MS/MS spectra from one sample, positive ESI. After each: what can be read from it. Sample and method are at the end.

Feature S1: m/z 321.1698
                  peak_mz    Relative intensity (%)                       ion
                 321.1699                       100     C18H25O5+ precursor
                 289.1435                        80 C17H21O4+ (loss of CH4O)
                 229.1226                        77 C15H17O2+ (loss of C3H8O3)
                 133.1012                        73                 C10H13+
                 261.1484                        68 C16H21O3+ (loss of C2H4O2)
                 243.1381                        62 C16H19O2+ (loss of C2H6O3)
                  95.0856                        58                  C7H11+
                 247.1334                        57 C15H19O3+ (loss of C3H6O2)
                 303.1586                        56 C18H23O4+ (loss of H2O)
                 303.1953                        52
Assignment: Composition C18H25O5+; not identified further. Elutes at 574 s.

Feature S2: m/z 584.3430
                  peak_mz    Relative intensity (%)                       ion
                 267.1595                       100               C15H23O4+
                 107.0492                        87                  C7H7O+
                 249.1485                        69               C15H21O3+
                  79.0545                        66                   C6H7+
                  95.0856                        31                  C7H11+
                 123.0805                        30                 C8H11O+
                 231.1379                        29               C15H19O2+
                 285.1706                        25               C15H25O5+
                 513.2831                        24
                 107.0856                        22                  C8H11+
Assignment: C30H50NO10+; most likely C30H46O10 as [M+NH4]+. No structure assigned. Elutes at 590 s.

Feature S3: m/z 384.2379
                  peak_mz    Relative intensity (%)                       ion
                 335.1855                       100 C19H27O5+ (loss of CH7NO)
                 257.1538                        90               C17H21O2+
                 317.1749                        82 C19H25O4+ (loss of CH9NO2)
                 289.1799                        81 C18H25O3+ (loss of C2H9NO3)
                 349.2009                        68 C20H29O5+ (loss of H2O + NH3)
                 335.1482                        56
                 275.1642                        53               C17H23O3+
                 303.1590                        49 C18H23O4+ (loss of C2H11NO2)
                 229.1587                        45
                 107.0856                        45                  C8H11+
Assignment: C20H34NO6+; most likely C20H30O6 as [M+NH4]+. No structure assigned. Elutes at 581 s.

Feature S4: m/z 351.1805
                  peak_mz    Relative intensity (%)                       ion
                 319.1542                       100 C18H23O5+ (loss of CH4O)
                 241.1228                        95               C16H17O2+
                 301.1436                        94 C18H21O4+ (loss of CH6O2)
                 213.1277                        93                C15H17O+
                 273.1488                        91 C17H21O3+ (loss of C2H6O3)
                 259.1329                        86 C16H19O3+ (loss of C3H8O3)
                 145.1014                        85                 C11H13+
                 171.1170                        84                 C13H15+
                 107.0857                        80                  C8H11+
                 231.1378                        77               C15H19O2+
Assignment: Composition C19H27O6+; not identified further. Elutes at 568 s.

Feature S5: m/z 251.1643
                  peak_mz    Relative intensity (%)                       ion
                 219.1382                       100 C14H19O2+ (loss of CH4O)
                 173.1326                        49 C13H17+ (loss of C2H6O3)
                 191.1431                        11 C13H19O+ (loss of C2H4O2)
                 145.1013                        10                 C11H13+
                 131.0856                         8                 C10H11+
                 251.1644                         5     C15H23O3+ precursor
                 119.0856                         3
Assignment: C15H23O3+; most likely C15H22O3 as [M+H]+. No structure assigned. Elutes at 569 s.
Structure candidates for C15H22O3 [M+H]+, most likely first: C=C1C2CCC(C)(C)C1CCC(=O)C2C(=O)OC (0.06); 3-(2-adamantyl)-2-(methoxymethyl)prop-2-enoic acid, COCC(=CC1C2CC3CC(C2)CC1C3)C(=O)O (0.04); not listed (0.90)

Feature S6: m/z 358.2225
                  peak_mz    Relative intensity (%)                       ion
                 277.1436                       100 C16H21O4+ (loss of C2H11NO2)
                 235.1330                        79
                 245.1174                        74               C15H17O3+
                 203.1067                        56
                 185.0962                        54                C13H13O+
                 217.1226                        53
                 199.1118                        48
                 259.1331                        39 C16H19O3+ (loss of C2H13NO3)
                 227.1069                        32               C15H15O2+
                 267.1593                        30 C15H23O4+ (loss of C3H9NO2)
Assignment: C18H32NO6+; most likely C18H28O6 as [M+NH4]+. No structure assigned. Elutes at 589 s.

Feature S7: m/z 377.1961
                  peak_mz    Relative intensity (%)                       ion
                 345.1700                       100 C20H25O5+ (loss of CH4O)
                 377.1966                        95     C21H29O6+ precursor
                 285.1486                        82 C18H21O3+ (loss of C3H8O3)
                 299.1643                        75 C19H23O3+ (loss of C2H6O3)
                 107.0856                        62                  C8H11+
                 327.1594                        58 C20H23O4+ (loss of CH6O2)
                 239.1432                        58                C17H19O+
                 225.1277                        57                C16H17O+
                 317.1753                        57 C19H25O4+ (loss of C2H4O2)
                 257.1541                        56               C17H21O2+
Assignment: Composition C21H29O6+; not identified further. Class: Prenol lipids. Elutes at 568 s.

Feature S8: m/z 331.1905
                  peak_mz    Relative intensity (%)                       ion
                 331.1906                       100     C20H27O4+ precursor
                 313.1801                        58 C20H25O3+ (loss of H2O)
                 296.1740                        51
                 271.1693                        50 C18H23O2+ (loss of C2H4O2)
                 133.1013                        38                 C10H13+
                 271.1331                        35 C17H19O3+ (loss of C3H8O)
                 299.1644                        34 C19H23O3+ (loss of CH4O)
                  95.0855                        30                  C7H11+
                 281.1537                        28 C19H21O2+ (loss of CH6O2)
                 253.1588                        27 C18H21O+ (loss of C2H6O3)
Assignment: Composition C20H27O4+; not identified further. Elutes at 582 s.

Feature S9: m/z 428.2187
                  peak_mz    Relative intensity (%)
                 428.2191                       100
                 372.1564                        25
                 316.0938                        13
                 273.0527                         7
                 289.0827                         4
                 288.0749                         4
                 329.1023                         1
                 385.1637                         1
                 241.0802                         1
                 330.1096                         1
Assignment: No annotation. Elutes at 572 s.

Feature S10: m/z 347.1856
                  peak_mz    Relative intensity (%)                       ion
                 347.1848                       100     C20H27O5+ precursor
                 315.1590                        83 C19H23O4+ (loss of CH4O)
                 287.1642                        74 C18H23O3+ (loss of C2H4O2)
                 255.1380                        68 C17H19O2+ (loss of C3H8O3)
                 227.1431                        58                C16H19O+
                 269.1536                        56 C18H21O2+ (loss of C2H6O3)
                  81.0701                        49                   C6H9+
                 213.1274                        47                C15H17O+
                 107.0855                        46                  C8H11+
                 119.0855                        44                  C9H11+
Assignment: Composition C20H27O5+; not identified further. Elutes at 582 s.

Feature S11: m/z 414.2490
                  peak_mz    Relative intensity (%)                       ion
                 347.1852                       100 C20H27O5+ (loss of CH9NO2)
                 365.1584                        91
                 365.1958                        81 C20H29O6+ (loss of CH7NO)
                 287.1641                        74               C18H23O3+
                 305.1381                        72
                 273.1119                        67
                 379.2163                        65
                 333.1705                        63 C19H25O5+ (loss of C2H11NO2)
                 255.1386                        61
                 333.1322                        60
Assignment: C21H36NO7+; most likely C21H32O7 as [M+NH4]+. No structure assigned. Elutes at 571 s.

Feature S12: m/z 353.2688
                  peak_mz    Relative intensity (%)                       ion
                  95.0855                       100                  C7H11+
                 109.1012                        99                  C8H13+
                 173.1327                        99                 C13H17+
                 107.0855                        96                  C8H11+
                 133.1013                        96                 C10H13+
                 119.0857                        89                  C9H11+
                 121.1012                        88                  C9H13+
                 159.1169                        88                 C12H15+
                 145.1013                        79                 C11H13+
                 187.1480                        79                 C14H19+
Assignment: C21H37O4+; most likely C21H36O4 as [M+H]+. No structure assigned. Elutes at 589 s.

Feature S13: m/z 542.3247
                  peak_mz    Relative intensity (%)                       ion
                 184.0735                       100              C5H15NO4P+
                 104.1071                        90                C5H14NO+
                  86.0966                        22                 C5H12N+
                 542.3267                        13   C28H49NO7P+ precursor
                 124.9999                         9                C2H6O4P+
                 524.3143                         6 C28H47NO6P+ (loss of H2O)
                 107.0856                         4
                 135.0805                         4
                  93.0700                         3
                  81.0701                         3
Assignment: LPC 20:5, C28H48NO7P, [M+H]+; lysophosphatidylcholine by its class-specific fragments. Elutes at 576 s.

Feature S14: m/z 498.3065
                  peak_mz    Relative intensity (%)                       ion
                 445.2601                       100 C26H37O6+ (loss of 2 H2O + NH3)
                 463.2736                        78
                 427.2485                        63 C26H35O5+ (loss of H9NO3)
                 259.1331                        50               C16H19O3+
                 413.2363                        39
                 135.0804                        31                 C9H11O+
                 107.0856                        30                  C8H11+
                 217.1224                        29               C14H17O2+
                 291.1598                        28               C17H23O4+
                 119.0856                        27                  C9H11+
Assignment: Composition C26H44NO8+; not identified further. Elutes at 574 s.

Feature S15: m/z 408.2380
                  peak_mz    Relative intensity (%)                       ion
                 359.1856                       100 C21H27O5+ (loss of CH7NO)
                 313.1798                        54 C20H25O3+ (loss of C2H9NO3)
                 373.2009                        50 C22H29O5+ (loss of H2O + NH3)
                 341.1747                        49 C21H25O4+ (loss of CH9NO2)
                 299.1640                        46               C19H23O3+
                 391.2112                        42 C22H31O6+ (loss of NH3)
                 331.1903                        39 C20H27O4+ (loss of C2H7NO2)
                 281.1534                        38               C19H21O2+
                 331.1536                        36 C19H23O5+ (loss of C3H11NO)
                 299.1277                        34
Assignment: C22H34NO6+; most likely C22H30O6 as [M+NH4]+. No structure assigned. Elutes at 584 s.

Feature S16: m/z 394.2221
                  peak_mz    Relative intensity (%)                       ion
                 345.1697                       100 C20H25O5+ (loss of CH7NO)
                 299.1640                        81 C19H23O3+ (loss of C2H9NO3)
                 377.1955                        76 C21H29O6+ (loss of NH3)
                 359.1849                        67 C21H27O5+ (loss of H2O + NH3)
                 327.1586                        64 C20H23O4+ (loss of CH9NO2)
                 151.0966                        60                C6H15O4+
                 317.1746                        57 C19H25O4+ (loss of C2H7NO2)
                 331.1904                        49 C20H27O4+ (loss of CH5NO2)
                 285.1483                        46               C18H21O3+
                 271.1691                        45               C18H23O2+
Assignment: C21H32NO6+; most likely C21H28O6 as [M+NH4]+. No structure assigned. Elutes at 567 s.

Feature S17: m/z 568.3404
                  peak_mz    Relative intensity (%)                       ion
                 184.0735                       100              C5H15NO4P+
                 104.1071                        87                C5H14NO+
                  86.0966                        21                 C5H12N+
                 568.3418                        13   C30H51NO7P+ precursor
                 124.9999                         9                C2H6O4P+
                 550.3312                         6 C30H49NO6P+ (loss of H2O)
                 107.0857                         5                  C8H11+
                 119.0856                         4                  C9H11+
                 121.1013                         4
                 135.0806                         4
Assignment: Level 3: LPC 22:6 | C30H50NO7P | [M+H]+. Elutes at 591 s.

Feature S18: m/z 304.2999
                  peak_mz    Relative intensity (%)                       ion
                 304.3000                       100      C21H38N+ precursor
                  91.0543                        43                   C7H7+
                 212.2374                        25 C14H30N+ (loss of C7H8)
                 244.1704                         1
                 255.1594                         1
                 199.0963                         1
                 171.1020                         1
Assignment: [M]+ of C21H38N: Benzododecinium, CCCCCCCCCCCC[N+](C)(C)Cc1ccccc1, or an isomer much like it. Class: Benzene and substituted derivatives. Elutes at 583 s.
Structure candidates for C21H38N [M]+, most likely first: Benzododecinium, CCCCCCCCCCCC[N+](C)(C)Cc1ccccc1 (0.97); not listed (0.03)

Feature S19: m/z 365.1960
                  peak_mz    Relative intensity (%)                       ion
                 333.1695                       100 C19H25O5+ (loss of CH4O)
                 255.1385                        77               C17H19O2+
                 287.1643                        76 C18H23O3+ (loss of C2H6O3)
                 365.1954                        68     C20H29O6+ precursor
                 119.0856                        68                  C9H11+
                 273.1487                        68 C17H21O3+ (loss of C3H8O3)
                 315.1591                        63 C19H23O4+ (loss of CH6O2)
                 107.0856                        55                  C8H11+
                 145.1013                        55                 C11H13+
                  95.0856                        53                  C7H11+
Assignment: C20H29O6+; most likely C20H28O6 as [M+H]+. No structure assigned. Elutes at 576 s.

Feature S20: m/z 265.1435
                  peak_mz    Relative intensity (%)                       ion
                 233.1174                       100 C14H17O3+ (loss of CH4O)
                 205.1224                        92 C13H17O2+ (loss of C2H4O2)
                 149.0598                        79                 C9H9O2+
                 233.1520                        16
                 247.1693                        16
                 219.1744                        14
                 121.0284                         8                 C7H5O2+
                 177.0910                         6 C11H13O2+ (loss of C4H8O2)
                 145.1013                         5                 C11H13+
                 173.0961                         4
Assignment: C15H21O4+; most likely C15H20O4 as [M+H]+. No structure assigned. Class: Organooxygen compounds. Elutes at 575 s.
Structure candidates for C15H20O4 [M+H]+, most likely first: methyl 6-(4-ethoxyphenyl)-6-oxohexanoate, CCOc1ccc(C(=O)CCCCC(=O)OC)cc1 (0.44); not listed (0.56)

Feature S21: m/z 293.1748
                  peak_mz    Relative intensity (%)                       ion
                 261.1490                       100 C16H21O3+ (loss of CH4O)
                 233.1536                        83 C15H21O2+ (loss of C2H4O2)
                 217.1591                        75 C15H21O+ (loss of C2H4O3)
                 293.1747                        52     C17H25O4+ precursor
                 237.1119                        50 C13H17O4+ (loss of C4H8)
                 275.2007                        45
                 215.1433                        42 C15H19O+ (loss of C2H6O3)
                 159.1170                        40                 C12H15+
                 173.1326                        37                 C13H17+
                 219.1379                        35 C14H19O2+ (loss of C3H6O2)
Assignment: Composition C17H25O4+; not identified further. Elutes at 590 s.

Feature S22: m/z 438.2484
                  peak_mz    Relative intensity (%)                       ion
                 195.1227                       100                C8H19O5+
                  89.0598                        60                 C4H9O2+
                 389.1576                        56
                 371.1854                        56 C22H27O5+ (loss of CH9NO2)
                 389.1973                        53 C22H29O6+ (loss of CH7NO)
                 343.1910                        41 C21H27O4+ (loss of C2H9NO3)
                 403.2133                        40
                 311.1642                        39               C20H23O3+
                 107.0855                        39                  C8H11+
                 329.1750                        36               C20H25O4+
Assignment: C23H36NO7+; most likely C23H32O7 as [M+NH4]+. No structure assigned. Elutes at 571 s.

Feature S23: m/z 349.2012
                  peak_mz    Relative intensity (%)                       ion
                 349.1997                       100     C20H29O5+ precursor
                 317.1748                        39 C19H25O4+ (loss of CH4O)
                 271.1693                        36 C18H23O2+ (loss of C2H6O3)
                 289.1437                        32 C17H21O4+ (loss of C3H8O)
                 331.1903                        31 C20H27O4+ (loss of H2O)
                 257.1539                        29 C17H21O2+ (loss of C3H8O3)
                 229.1229                        29               C15H17O2+
                 257.1172                        27
                 145.1013                        26                 C11H13+
                 119.0856                        25                  C9H11+
Assignment: Composition C20H29O5+; not identified further. Elutes at 579 s.

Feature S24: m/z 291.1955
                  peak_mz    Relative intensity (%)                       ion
                 191.1432                       100                C13H19O+
                 291.1958                        42     C18H27O3+ precursor
                 231.1383                        23 C15H19O2+ (loss of C3H8O)
                 259.1334                        20
                 217.1227                        17 C14H17O2+ (loss of C4H10O)
                 135.0806                        14                 C9H11O+
                 171.1171                        13                 C13H15+
                 151.1119                        13                C10H15O+
                 199.1120                        13
                 273.1851                        12 C18H25O2+ (loss of H2O)
Assignment: Composition C18H27O3+; not identified further. Elutes at 590 s.

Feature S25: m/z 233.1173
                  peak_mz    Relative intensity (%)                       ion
                 149.0598                       100 C9H9O2+ (loss of C5H8O)
                 233.1172                        99     C14H17O3+ precursor
                 205.1224                        79  C13H17O2+ (loss of CO)
                 173.0961                        41 C12H13O+ (loss of C2H4O2)
                 173.1325                        27
                 159.1170                        23 C12H15+ (loss of C2H2O3)
                 145.1013                        21 C11H13+ (loss of C3H4O3)
                 215.1429                        21
                 187.1118                        19 C13H15O+ (loss of CH2O2)
                 121.0285                        18                 C7H5O2+
Assignment: Composition C14H17O3+; not identified further. Class: Organooxygen compounds. Elutes at 575 s.

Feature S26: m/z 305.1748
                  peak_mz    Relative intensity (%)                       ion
                 305.1745                       100     C18H25O4+ precursor
                 273.1487                        83 C17H21O3+ (loss of CH4O)
                 245.1538                        69 C16H21O2+ (loss of C2H4O2)
                 199.1693                        51
                 231.1379                        49 C15H19O2+ (loss of C3H6O2)
                 227.1433                        42 C16H19O+ (loss of C2H6O3)
                 245.1173                        40 C15H17O3+ (loss of C3H8O)
                 273.1126                        38
                 185.1325                        36                 C14H17+
                 109.0649                        33                  C7H9O+
Assignment: Composition C18H25O4+; not identified further. Elutes at 589 s.

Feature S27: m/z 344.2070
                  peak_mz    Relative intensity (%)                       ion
                 263.1279                       100 C15H19O4+ (loss of C2H11NO2)
                 203.1066                        75
                 221.1173                        73
                 231.1017                        59               C14H15O3+
                 171.0805                        52                C12H11O+
                 189.0910                        52               C12H13O2+
                 185.0962                        35                C13H13O+
                 277.1437                        31 C16H21O4+ (loss of CH9NO2)
                 295.1543                        30 C16H23O5+ (loss of CH7NO)
                 253.1435                        29 C14H21O4+ (loss of C3H9NO2)
Assignment: C17H30NO6+; most likely C17H26O6 as [M+NH4]+. No structure assigned. Elutes at 571 s.

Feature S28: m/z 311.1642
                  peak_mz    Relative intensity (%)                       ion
                 237.1276                       100 C17H17O+ (loss of C3H6O2)
                 279.1379                        32 C19H19O2+ (loss of CH4O)
                 311.1641                        30     C20H23O3+ precursor
                 251.1438                         5 C18H19O+ (loss of C2H4O2)
                 209.1329                         4
                 296.1408                         3
                 233.1325                         2
                 224.1198                         2
Assignment: Composition C20H23O3+; not identified further. Elutes at 573 s.

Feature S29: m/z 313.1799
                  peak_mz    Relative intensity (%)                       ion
                 313.1801                       100     C20H25O3+ precursor
                 239.1435                        38 C17H19O+ (loss of C3H6O2)
                 211.1480                        38                 C16H19+
                 253.1225                        32 C17H17O2+ (loss of C3H8O)
                 253.1589                        32 C18H21O+ (loss of C2H4O2)
                  95.0855                        24                  C7H11+
                 225.1276                        23 C16H17O+ (loss of C4H8O2)
                 281.1538                        22 C19H21O2+ (loss of CH4O)
                 295.1692                        22 C20H23O2+ (loss of H2O)
                 133.1013                        21                 C10H13+
Assignment: Composition C20H25O3+; not identified further. Elutes at 590 s.

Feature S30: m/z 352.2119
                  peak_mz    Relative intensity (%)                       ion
                 303.1597                       100 C18H23O4+ (loss of CH7NO)
                 275.1642                        75 C17H23O3+ (loss of C2H7NO2)
                 285.1487                        71 C18H21O3+ (loss of CH9NO2)
                 257.1536                        53 C17H21O2+ (loss of C2H9NO3)
                 335.1848                        52 C19H27O5+ (loss of NH3)
                 243.1380                        43               C16H19O2+
                  95.0857                        39                  C7H11+
                 317.2113                        36
                  81.0701                        34                   C6H9+
                 317.1746                        32 C19H25O4+ (loss of H2O + NH3)
Assignment: C19H30NO5+; most likely C19H26O5 as [M+NH4]+. No structure assigned. Elutes at 586 s.

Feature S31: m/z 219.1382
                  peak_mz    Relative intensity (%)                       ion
                 219.1382                       100     C14H19O2+ precursor
                 173.1327                        40 C13H17+ (loss of CH2O2)
                 145.1013                        18 C11H13+ (loss of C3H6O2)
                 159.1169                        17 C12H15+ (loss of C2H4O2)
                 131.0856                        15 C10H11+ (loss of C4H8O2)
                 159.0806                        13 C11H11O+ (loss of C3H8O)
                 177.0910                        12 C11H13O2+ (loss of C3H6)
                 191.1432                        12   C13H19O+ (loss of CO)
                 187.1118                         7 C13H15O+ (loss of CH4O)
                 201.1276                         6  C14H17O+ (loss of H2O)
Assignment: Composition C14H19O2+; not identified further. Elutes at 570 s.

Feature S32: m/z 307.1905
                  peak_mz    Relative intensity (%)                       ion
                 275.1641                       100 C17H23O3+ (loss of CH4O)
                 187.1117                        79                C13H15O+
                 307.1905                        71     C18H27O4+ precursor
                 215.1071                        60
                 247.1324                        57 C15H19O3+ (loss of C3H8O)
                 159.1171                        56                 C12H15+
                 289.1799                        53 C18H25O3+ (loss of H2O)
                 275.1278                        51
                 107.0855                        51                  C8H11+
                 173.0959                        47                C12H13O+
Assignment: Composition C18H27O4+; not identified further. Elutes at 587 s.

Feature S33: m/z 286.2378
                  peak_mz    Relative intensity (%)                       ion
                 254.2117                       100 C15H28NO2+ (loss of CH4O)
                  95.0856                        23                  C7H11+
                 135.1169                        21                 C10H15+
                 191.1432                        17 C13H19O+ (loss of C3H13NO2)
                 208.2061                        15 C14H26N+ (loss of C2H6O3)
                 209.1540                        15 C13H21O2+ (loss of C3H11NO)
                 107.0856                        11                  C8H11+
                  81.0702                        11                   C6H9+
                 121.1013                        11                  C9H13+
                 191.1794                        11 C14H23+ (loss of C2H9NO3)
Assignment: Composition C16H32NO3+; not identified further. Elutes at 592 s.

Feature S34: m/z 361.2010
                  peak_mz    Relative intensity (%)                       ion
                 361.2011                       100     C21H29O5+ precursor
                 329.1754                        85 C20H25O4+ (loss of CH4O)
                 283.1695                        63 C19H23O2+ (loss of C2H6O3)
                 301.1803                        56 C19H25O3+ (loss of C2H4O2)
                 269.1538                        55 C18H21O2+ (loss of C3H8O3)
                 107.0855                        52                  C8H11+
                 241.1224                        48               C16H17O2+
                 311.1646                        46 C20H23O3+ (loss of CH6O2)
                 301.1442                        45 C18H21O4+ (loss of C3H8O)
                 343.1909                        44 C21H27O4+ (loss of H2O)
Assignment: Composition C21H29O5+; not identified further. Elutes at 577 s.

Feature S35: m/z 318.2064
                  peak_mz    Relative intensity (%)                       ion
                 283.1694                       100 C19H23O2+ (loss of H2O + NH3)
                 223.1692                        55 C14H23O2+ (loss of C5H5NO)
                 191.1429                        45                C13H19O+
                 173.1327                        42                 C13H17+
                 301.1796                        40 C19H25O3+ (loss of NH3)
                 133.1011                        35                 C10H13+
                 227.1072                        25
                 269.1176                        25
                 193.1219                        24               C12H17O2+
                 107.0856                        21                  C8H11+
Assignment: Composition C19H28NO3+; not identified further. Elutes at 577 s.

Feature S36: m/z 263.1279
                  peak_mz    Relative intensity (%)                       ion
                 203.1067                       100 C13H15O2+ (loss of C2H4O2)
                 263.1279                        24     C15H19O4+ precursor
                 149.0598                        21                 C9H9O2+
                 175.1118                         9 C12H15O+ (loss of C3H4O3)
                 231.1380                         8
                 231.1022                         6 C14H15O3+ (loss of CH4O)
                 107.0492                         6                  C7H7O+
                 135.0804                         5                 C9H11O+
                  81.0337                         5                  C5H5O+
                 185.0961                         5 C13H13O+ (loss of C2H6O3)
Assignment: Composition C15H19O4+; not identified further. Elutes at 566 s.

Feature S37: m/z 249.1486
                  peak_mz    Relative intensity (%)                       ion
                  85.0649                       100                  C5H9O+
                 135.0805                        24                 C9H11O+
                 149.0598                        22                 C9H9O2+
                 249.1486                        19     C15H21O3+ precursor
                 175.1118                        18 C12H15O+ (loss of C3H6O2)
                 231.1380                        16 C15H19O2+ (loss of H2O)
                 107.0491                         6                  C7H7O+
                 179.0704                         6 C10H11O3+ (loss of C5H10)
                 121.1012                         3
                 147.0805                         3
Assignment: Composition C15H21O3+; not identified further. Elutes at 580 s.

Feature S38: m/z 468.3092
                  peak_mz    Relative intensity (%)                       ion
                 184.0733                       100              C5H15NO4P+
                 104.1070                        83                C5H14NO+
                 419.2125                        33
                 341.1749                        32
                  97.1012                        30                  C7H13+
                  89.0597                        27                 C4H9O2+
                 109.1011                        25                  C8H13+
                 109.0649                        25                  C7H9O+
                 401.1964                        24
                 119.0856                        24                  C9H11+
Assignment: Lipid: LPC 14:0 (C22H46NO7P, [M+H]+). Elutes at 572 s.

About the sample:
Source given for the study: Ocean Environmental Samples
Mass spectrometer: Q Exactive
Study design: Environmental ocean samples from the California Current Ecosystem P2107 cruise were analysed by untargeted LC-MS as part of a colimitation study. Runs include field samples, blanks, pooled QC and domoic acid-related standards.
Method: Q Exactive
Project: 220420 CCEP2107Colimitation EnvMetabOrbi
